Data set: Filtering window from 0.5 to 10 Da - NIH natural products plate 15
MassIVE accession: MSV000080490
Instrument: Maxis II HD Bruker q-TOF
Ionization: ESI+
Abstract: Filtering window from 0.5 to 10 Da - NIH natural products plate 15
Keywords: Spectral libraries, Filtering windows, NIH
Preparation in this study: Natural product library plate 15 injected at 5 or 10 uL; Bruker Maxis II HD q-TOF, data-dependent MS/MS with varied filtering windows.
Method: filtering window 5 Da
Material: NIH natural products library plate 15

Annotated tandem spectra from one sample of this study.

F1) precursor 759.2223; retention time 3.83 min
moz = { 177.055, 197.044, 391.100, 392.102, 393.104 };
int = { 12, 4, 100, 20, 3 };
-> Composition C34H40NaO18+; not identified further.
Structure candidates for C17H20O9 [2M+Na]+, most likely first: 4-Feruloylquinic acid, COc1cc(C=CC(=O)OC2C(O)CC(O)(C(=O)O)CC2O)ccc1O: 0.26 | COc1ccc(C=CC(=O)OC2C(O)CC(O)(C(=O)O)CC2O)cc1O: 0.16 | COc1ccc(C=CC(=O)OC2CC(O)(C(=O)O)CC(O)C2O)cc1O: 0.09 | other: 0.49
Peak formulas, by exact mass: 177.055 C10H9O3+

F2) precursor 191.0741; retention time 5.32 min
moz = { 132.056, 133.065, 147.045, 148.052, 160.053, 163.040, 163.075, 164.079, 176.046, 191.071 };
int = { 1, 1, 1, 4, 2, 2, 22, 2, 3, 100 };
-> Composition C11H11O3+; not identified further.
Peak formulas, by exact mass: 163.040 C9H7O3+ loss of C2H4 | 163.075 C10H11O2+ loss of CO | 191.071 precursor

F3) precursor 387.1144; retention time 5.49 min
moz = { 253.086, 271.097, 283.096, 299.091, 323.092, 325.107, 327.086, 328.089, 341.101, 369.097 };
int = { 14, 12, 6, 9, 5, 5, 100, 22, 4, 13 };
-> Precursor ion composition C16H13F2N8O2+; no structure assigned.
Peak formulas, by exact mass: 283.096 C13H11N6O2+

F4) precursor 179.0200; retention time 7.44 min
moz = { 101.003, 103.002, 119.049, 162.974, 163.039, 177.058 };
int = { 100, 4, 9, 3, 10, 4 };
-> Composition C4H12NaO2S2+; not identified further.
Peak formulas, by exact mass: 101.003 C2H6NaOS+ loss of C2H6OS

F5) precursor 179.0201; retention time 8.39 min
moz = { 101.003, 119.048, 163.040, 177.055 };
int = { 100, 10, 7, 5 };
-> Composition C4H12NaO2S2+; not identified further.
Peak formulas, by exact mass: 101.003 C2H6NaOS+ loss of C2H6OS

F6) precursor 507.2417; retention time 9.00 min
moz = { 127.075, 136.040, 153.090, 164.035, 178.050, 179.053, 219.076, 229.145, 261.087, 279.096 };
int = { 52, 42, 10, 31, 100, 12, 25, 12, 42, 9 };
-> Ion C25H35N2O9+, likely [M+H]+ of C25H34N2O9; structure open.
Structure candidates for C25H34N2O9 [M+H]+, most likely first: CCC(C)C(=O)OC1C(C)OC(=O)C(NC(=O)c2cccc(NC(C)=O)c2O)C(C)OC(=O)C1CC (in silico): 0.11 | CCC1C(=O)OC(C)C(NC(=O)c2cccc(NC(C)=O)c2O)C(=O)OC(C)C1OC(=O)CC(C)C (in silico): 0.09 | other: 0.80
Peak formulas, by exact mass: 127.075 C7H11O2+ | 136.040 C7H6NO2+ | 153.090 C9H13O2+ | 164.035 C8H6NO3+ | 178.050 C9H8NO3+ | 219.076 C11H11N2O3+ | 229.145 C12H21O4+ | 261.087 C13H13N2O4+

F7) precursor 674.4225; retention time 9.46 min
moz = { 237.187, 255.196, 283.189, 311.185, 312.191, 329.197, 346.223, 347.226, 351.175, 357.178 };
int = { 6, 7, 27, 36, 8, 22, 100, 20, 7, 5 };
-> Not annotated.

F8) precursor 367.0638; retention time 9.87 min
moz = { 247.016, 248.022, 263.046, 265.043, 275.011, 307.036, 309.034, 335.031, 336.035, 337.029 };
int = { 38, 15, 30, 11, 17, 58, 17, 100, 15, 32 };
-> Ion C17H16ClO7+, likely [M+H]+ of C17H15ClO7; structure open.
Peak formulas, by exact mass: 247.016 C13H8ClO3+ | 263.046 C14H12ClO3+ | 275.011 C14H8ClO4+ loss of C3H8O3 | 307.036 C15H12ClO5+ loss of C2H4O2 | 335.031 C16H12ClO6+ loss of CH4O

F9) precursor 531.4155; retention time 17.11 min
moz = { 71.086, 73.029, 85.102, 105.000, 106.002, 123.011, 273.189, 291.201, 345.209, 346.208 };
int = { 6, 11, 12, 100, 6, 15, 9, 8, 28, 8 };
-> [M+H]+ of C30H58O5S: CCCCCCCCCCCCOC(=O)CCSCCC(=O)OCCCCCCC(O)CCCCC, or an isomer much like it. Likely class: Carboxylic acids and derivatives.
Structure candidates for C30H58O5S [M+H]+, most likely first: Didodecyl 3,3'-sulphinylbispropionate, CCCCCCCCCCCCOC(=O)CC[S+]([O-])CCC(=O)OCCCCCCCCCCCC: 0.21 | CCCCCCCCCCCCOC(=O)CCSCCC(=O)OCCCCCCC(O)CCCCC: 0.12 | other: 0.67
Peak formulas, by exact mass: 71.086 C5H11+ | 73.029 C3H5O2+ | 85.102 C6H13+ | 105.000 C3H5O2S+ | 123.011 C3H7O3S+ | 273.189 C15H29O2S+ | 291.201 C15H31O3S+ | 345.209 C18H33O4S+
